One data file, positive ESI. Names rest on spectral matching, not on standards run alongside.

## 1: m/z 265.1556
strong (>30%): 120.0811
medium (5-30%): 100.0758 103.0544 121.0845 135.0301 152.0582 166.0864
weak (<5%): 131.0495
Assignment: Likely formula C14H20N2O3 ([M+H]+, ion C14H21N2O3+). Class: Carboxylic acids and derivatives. (p = 0.94). Retention 1.0 min.
Peak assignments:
- m/z 100.0758 C5H10NO+ loss of C9H11NO2
- m/z 103.0544 C8H7+ loss of C6H14N2O3
- m/z 120.0811 C8H10N+ loss of C6H11NO3
- m/z 152.0582 C7H8N2O2+•
- m/z 166.0864 C9H12NO2+ loss of C5H9NO

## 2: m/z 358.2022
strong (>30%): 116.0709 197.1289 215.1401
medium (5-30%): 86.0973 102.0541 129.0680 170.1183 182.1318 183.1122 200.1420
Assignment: Likely formula C16H27N3O6 ([M+H]+, ion C16H28N3O6+). Class: Carboxylic acids and derivatives. (p = 0.96). Retention 2.9 min.
Structure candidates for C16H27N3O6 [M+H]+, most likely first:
- Glu-Leu-Pro, CC(C)CC(NC(=O)C(N)CCC(=O)O)C(=O)N1CCCC1C(=O)O 16%
- Glu-Ile-Pro, CCC(C)C(NC(=O)C(N)CCC(=O)O)C(=O)N1CCCC1C(=O)O 5%
- other 79%
Peak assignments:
- m/z 86.0973 C5H12N+
- m/z 102.0541 C4H8NO2+
- m/z 116.0709 C5H10NO2+
- m/z 170.1183 C9H16NO2+ loss of C7H12N2O4
- m/z 183.1122 C9H15N2O2+ loss of C7H13NO4
- m/z 197.1289 C10H17N2O2+ loss of C6H11NO4
- m/z 215.1401 C10H19N2O3+ loss of C6H9NO3

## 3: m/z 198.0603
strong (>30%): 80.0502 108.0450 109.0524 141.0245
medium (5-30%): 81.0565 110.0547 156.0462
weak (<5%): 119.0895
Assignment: The ion is C9H12NO2S+. (p = 1.00). Retention 3.2 min.
Peak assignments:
- m/z 80.0502 C5H6N+ loss of C4H6O2S
- m/z 108.0450 C6H6NO+ loss of C3H6OS
- m/z 109.0524 C6H7NO+•
- m/z 141.0245 C6H7NOS+•

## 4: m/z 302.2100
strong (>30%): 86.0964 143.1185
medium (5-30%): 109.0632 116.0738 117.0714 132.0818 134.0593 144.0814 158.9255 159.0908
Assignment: Likely formula C14H27N3O4 ([M+H]+, ion C14H28N3O4+). (p = 0.94). Retention 3.4 min.
Structure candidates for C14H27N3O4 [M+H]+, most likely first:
- CC(C)CC(N)C(=O)NCC(=O)NC(CC(C)C)C(=O)O 13%
- Leu-Gly-Ile, CCC(C)C(NC(=O)CNC(=O)C(N)CC(C)C)C(=O)O 8%
- Ile-Gly-Leu, CCC(C)C(N)C(=O)NCC(=O)NC(CC(C)C)C(=O)O 7%
- Ile-Gly-Ile, CCC(C)C(N)C(=O)NCC(=O)NC(C(=O)O)C(C)CC 5%
- other 67%
Peak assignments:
- m/z 86.0964 C5H12N+
- m/z 132.0818 C9H10N+ loss of C5H18N2O4
- m/z 134.0593 C8H8NO+ loss of C6H20N2O3
- m/z 143.1185 C7H15N2O+ loss of C7H13NO3
- m/z 144.0814 C10H10N+ loss of C4H18N2O4

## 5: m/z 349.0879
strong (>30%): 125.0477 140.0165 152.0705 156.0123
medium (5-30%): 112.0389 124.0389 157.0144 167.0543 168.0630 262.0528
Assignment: Likely formula C16H16N2O5S ([M+H]+, ion C16H17N2O5S+). (p = 0.96). Retention 3.4 min.
Peak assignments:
- m/z 112.0389 C5H6NO2+
- m/z 124.0389 C6H6NO2+
- m/z 125.0477 C6H7NO2+•
- m/z 140.0165 C6H6NOS+
- m/z 152.0705 C8H10NO2+ loss of C8H7NO3S
- m/z 156.0123 C6H6NO2S+ loss of C10H11NO3
- m/z 262.0528 C13H12NO3S+ loss of C3H5NO2

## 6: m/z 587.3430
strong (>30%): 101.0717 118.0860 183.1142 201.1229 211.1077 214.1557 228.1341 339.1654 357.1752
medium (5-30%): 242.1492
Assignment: Likely formula C26H46N6O9 ([M+H]+, ion C26H47N6O9+). Class: Carboxylic acids and derivatives. (p = 0.93). Retention 3.5 min.
Peak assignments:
- m/z 101.0717 C4H9N2O+
- m/z 118.0860 C5H12NO2+
- m/z 183.1142 C9H15N2O2+
- m/z 201.1229 C9H17N2O3+
- m/z 211.1077 C10H15N2O3+
- m/z 214.1557 C10H20N3O2+
- m/z 228.1341 C10H18N3O3+

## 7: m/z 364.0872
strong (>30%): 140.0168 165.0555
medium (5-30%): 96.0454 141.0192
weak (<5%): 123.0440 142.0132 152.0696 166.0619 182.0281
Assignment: Likely formula C17H17NO6S ([M+H]+, ion C17H18NO6S+). (p = 0.94). Retention 3.6 min.
Peak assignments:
- m/z 96.0454 C5H6NO+
- m/z 140.0168 C6H6NOS+
- m/z 165.0555 C9H9O3+ loss of C8H9NO3S

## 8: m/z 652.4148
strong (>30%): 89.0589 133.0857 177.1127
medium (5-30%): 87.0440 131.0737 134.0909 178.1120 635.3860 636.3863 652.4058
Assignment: The ion is C28H62NO15+. Class: Organooxygen compounds. (p = 1.00). Retention 3.6 min.
Peak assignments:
- m/z 87.0440 C4H7O2+
- m/z 89.0589 C4H9O2+
- m/z 133.0857 C6H13O3+
- m/z 177.1127 C8H17O4+
- m/z 635.3860 C28H59O15+ loss of NH3
- m/z 636.3863 C27H58NO15+ loss of CH4
- m/z 652.4058 precursor

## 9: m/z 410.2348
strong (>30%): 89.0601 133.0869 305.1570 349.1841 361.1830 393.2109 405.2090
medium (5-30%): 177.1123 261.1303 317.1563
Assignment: Formula C20H37NO4S ([M+Na]+), rings plus double bonds: 3. No structure assigned. Retention 3.7 min.
Peak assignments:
- m/z 261.1303 C14H22NaOS+ loss of C6H15NO3
- m/z 349.1841 C18H30NaO3S+ loss of C2H7NO
- m/z 393.2109 C20H34NaO4S+ loss of NH3

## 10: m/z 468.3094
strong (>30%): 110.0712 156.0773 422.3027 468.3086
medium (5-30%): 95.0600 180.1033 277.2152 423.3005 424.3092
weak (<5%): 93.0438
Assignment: Likely formula C24H41N3O6 ([M+H]+, ion C24H42N3O6+). (p = 0.93). Retention 4.3 min.
Peak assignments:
- m/z 93.0438 C5H5N2+
- m/z 95.0600 C5H7N2+
- m/z 110.0712 C5H8N3+
- m/z 156.0773 C6H10N3O2+
- m/z 180.1033 C10H14NO2+
- m/z 422.3027 C23H40N3O4+ loss of CH2O2
- m/z 468.3086 precursor

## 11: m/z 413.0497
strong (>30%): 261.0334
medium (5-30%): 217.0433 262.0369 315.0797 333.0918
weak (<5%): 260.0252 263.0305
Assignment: Likely formula C16H16N2O7S2 ([M+H]+, ion C16H17N2O7S2+). (p = 0.93). Retention 4.5 min.
Structure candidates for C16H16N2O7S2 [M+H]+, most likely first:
- Cc1nc(-c2ccc(OCC(C)(C)OS(=O)(=O)O)c(C#N)c2)sc1C(=O)O (in silico) 19%
- Cc1nc(-c2ccc(OCC(C)COS(=O)(=O)O)c(C#N)c2)sc1C(=O)O 5%
- other 76%
Peak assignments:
- m/z 217.0433 C11H9N2OS+ loss of C5H8O6S
- m/z 261.0334 C12H9N2O3S+ loss of C4H8O4S
- m/z 315.0797 C16H15N2O3S+ loss of H2O4S
- m/z 333.0918 C16H17N2O4S+ loss of SO3

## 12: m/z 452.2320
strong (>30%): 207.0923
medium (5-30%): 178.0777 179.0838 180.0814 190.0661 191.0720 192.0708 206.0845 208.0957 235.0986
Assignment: Valeryl-4-hydroxyvalsartan, C24H29N5O4, [M+H]+, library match (level 2). SMILES CC(O)CCC(=O)N(Cc1ccc(-c2ccccc2-c2nn[nH]n2)cc1)C(C(=O)O)C(C)C A positional isomer or stereoisomer could give the same spectrum. (Carboxylic acids and derivatives). Retention 4.7 min.
Peak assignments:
- m/z 178.0777 C14H10+•
- m/z 180.0814 C13H10N+
- m/z 190.0661 C14H8N+
- m/z 206.0845 C14H10N2+•
- m/z 207.0923 C14H11N2+

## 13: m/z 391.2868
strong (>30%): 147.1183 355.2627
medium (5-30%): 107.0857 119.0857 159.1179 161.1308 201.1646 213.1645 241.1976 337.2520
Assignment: The ion is C24H39O4+. Class: Steroids and steroid derivatives. (p = 1.00). Retention 4.8 min.
Peak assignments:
- m/z 107.0857 C8H11+
- m/z 119.0857 C9H11+
- m/z 147.1183 C11H15+
- m/z 159.1179 C12H15+
- m/z 201.1646 C15H21+ loss of C9H18O4
- m/z 213.1645 C16H21+ loss of C8H18O4
- m/z 241.1976 C18H25+ loss of C6H14O4
- m/z 337.2520 C24H33O+ loss of 3 H2O
- m/z 355.2627 C24H35O2+ loss of 2 H2O

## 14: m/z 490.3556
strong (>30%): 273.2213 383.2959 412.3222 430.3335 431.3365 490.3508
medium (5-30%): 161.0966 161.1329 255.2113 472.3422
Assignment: Likely formula C29H47NO5 ([M+H]+, ion C29H48NO5+). Class: Steroids and steroid derivatives. (p = 0.93). Retention 4.9 min.
Structure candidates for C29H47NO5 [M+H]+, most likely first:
- CC(=O)OC1CC(CO)CNC12OC1CC3C4CCC5CC(O)CCC5(C)C4CCC3(C)C1C2C (in silico) 15%
- CC(=O)OC1CCC2(C)C(CCC3C2CCC2(C)C3CC3OC4(NCC(CO)CC4O)C(C)C32)C1 (in silico) 3%
- other 82%
Peak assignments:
- m/z 161.0966 C11H13O+
- m/z 161.1329 C12H17+
- m/z 255.2113 C19H27+
- m/z 273.2213 C19H29O+
- m/z 383.2959 C26H39O2+ loss of C3H9NO3
- m/z 412.3222 C27H42NO2+ loss of C2H6O3
- m/z 430.3335 C27H44NO3+ loss of C2H4O2
- m/z 472.3422 C29H46NO4+ loss of H2O
- m/z 490.3508 precursor

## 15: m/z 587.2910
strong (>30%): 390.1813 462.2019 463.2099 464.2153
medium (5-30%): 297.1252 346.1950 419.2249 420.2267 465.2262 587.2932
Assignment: Likely formula C33H38N4O6 ([M+H]+, ion C33H39N4O6+). Class: Tetrapyrroles and derivatives. (p = 0.95). Retention 4.9 min.
Structure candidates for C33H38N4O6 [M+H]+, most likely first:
- C=CC1=C(C)C(Cc2[nH]c(C=c3[nH]c(=CC4=NC(=O)C(C)C4=CC)c(C)c3CCC(=O)O)c(CCC(=O)O)c2C)NC1=O 30%
- other 70%
Peak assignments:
- m/z 297.1252 C17H17N2O3+
- m/z 346.1950 C24H26O2+•
- m/z 390.1813 C23H24N3O3+ loss of C10H15NO3
- m/z 462.2019 C26H28N3O5+ loss of C7H11NO
- m/z 463.2099 C28H31O6+ loss of C5H8N4
- m/z 587.2932 precursor

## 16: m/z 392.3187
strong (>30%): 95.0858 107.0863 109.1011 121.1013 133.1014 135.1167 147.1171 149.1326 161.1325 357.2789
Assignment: The ion is C24H42NO3+. Class: Steroids and steroid derivatives. (p = 0.99). Retention 5.1 min.
Peak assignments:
- m/z 95.0858 C7H11+
- m/z 107.0863 C8H11+
- m/z 109.1011 C8H13+
- m/z 121.1013 C9H13+
- m/z 133.1014 C10H13+
- m/z 135.1167 C10H15+
- m/z 147.1171 C11H15+
- m/z 149.1326 C11H17+
- m/z 161.1325 C12H17+
- m/z 357.2789 C24H37O2+ loss of H2O + NH3

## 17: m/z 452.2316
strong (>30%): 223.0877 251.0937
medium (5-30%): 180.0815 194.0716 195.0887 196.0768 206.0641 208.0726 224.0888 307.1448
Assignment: Likely formula C24H29N5O4 ([M+H]+, ion C24H30N5O4+). Class: Carboxylic acids and derivatives. (p = 0.95). Retention 5.4 min.
Structure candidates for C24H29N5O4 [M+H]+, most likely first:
- CCCCC(=O)N(Cc1ccc(-c2ccccc2-c2nn[nH]n2)c(O)c1)C(C(=O)O)C(C)C (in silico) 9%
- Valeryl-4-hydroxyvalsartan, CC(O)CCC(=O)N(Cc1ccc(-c2ccccc2-c2nn[nH]n2)cc1)C(C(=O)O)C(C)C 4%
- other 87%
Peak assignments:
- m/z 180.0815 C13H10N+
- m/z 194.0716 C12H8N3+
- m/z 195.0887 C8H11N4O2+
- m/z 196.0768 C13H10NO+
- m/z 208.0726 C9H10N3O3+
- m/z 223.0877 C14H11N2O+
- m/z 251.0937 C14H11N4O+
- m/z 307.1448 C19H19N2O2+ loss of C5H11N3O2

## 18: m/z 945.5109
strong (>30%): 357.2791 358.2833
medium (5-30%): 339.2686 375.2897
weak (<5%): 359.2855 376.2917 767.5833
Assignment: The ion is C48H81O14S2+. Class: Steroids and steroid derivatives. (p = 0.99). Retention 5.4 min.
Structure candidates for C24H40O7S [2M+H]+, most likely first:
- Ursodeoxycholic acid 3-sulfate, CC(CCC(=O)O)C1CCC2C3C(O)CC4CC(OS(=O)(=O)O)CCC4(C)C3CCC12C 13%
- CC(CCC(=O)O)C1CCC2C3CCC4CC(OS(=O)(=O)O)CCC4(C)C3CC(O)C12C 12%
- deoxycholic acid 12-sulfate, CC(CCC(=O)O)C1CCC2C3CCC4CC(O)CCC4(C)C3CC(OS(=O)(=O)O)C12C 6%
- Chenodeoxycholic acid sulfate, CC(CCC(=O)O)C1CCC2C3C(OS(=O)(=O)O)CC4CC(O)CCC4(C)C3CCC12C 4%
- other 65%
Peak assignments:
- m/z 339.2686 C24H35O+
- m/z 357.2791 C24H37O2+
- m/z 375.2897 C24H39O3+

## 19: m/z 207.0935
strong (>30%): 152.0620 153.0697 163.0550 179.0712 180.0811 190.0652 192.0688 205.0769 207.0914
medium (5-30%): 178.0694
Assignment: The ion is C14H11N2+. (p = 1.00). Retention 5.7 min.
Peak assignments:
- m/z 152.0620 C12H8+•
- m/z 153.0697 C12H9+ loss of C2H2N2
- m/z 163.0550 C13H7+ loss of CH4N2
- m/z 180.0811 C13H10N+ loss of HCN
- m/z 190.0652 C14H8N+ loss of NH3
- m/z 192.0688 C13H8N2+•
- m/z 207.0914 precursor

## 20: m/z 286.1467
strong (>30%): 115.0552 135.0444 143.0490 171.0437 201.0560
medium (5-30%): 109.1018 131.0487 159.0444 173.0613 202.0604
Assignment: The ion is C17H20NO3+. Class: Benzodioxoles. (p = 1.00). Retention 5.9 min.
Peak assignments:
- m/z 109.1018 C8H13+ loss of C9H7NO3
- m/z 115.0552 C9H7+ loss of C8H13NO3
- m/z 131.0487 C9H7O+ loss of C8H13NO2
- m/z 135.0444 C8H7O2+ loss of C9H13NO
- m/z 143.0490 C10H7O+ loss of C7H13NO2
- m/z 159.0444 C10H7O2+ loss of C7H13NO
- m/z 171.0437 C11H7O2+ loss of C6H13NO
- m/z 173.0613 C11H9O2+ loss of C6H11NO
- m/z 201.0560 C12H9O3+ loss of C5H11N

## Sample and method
Organism or sample type: Homo sapiens
Acquired on: maXis
This injection: clinical group: Crohn's disease; material: feces
Study: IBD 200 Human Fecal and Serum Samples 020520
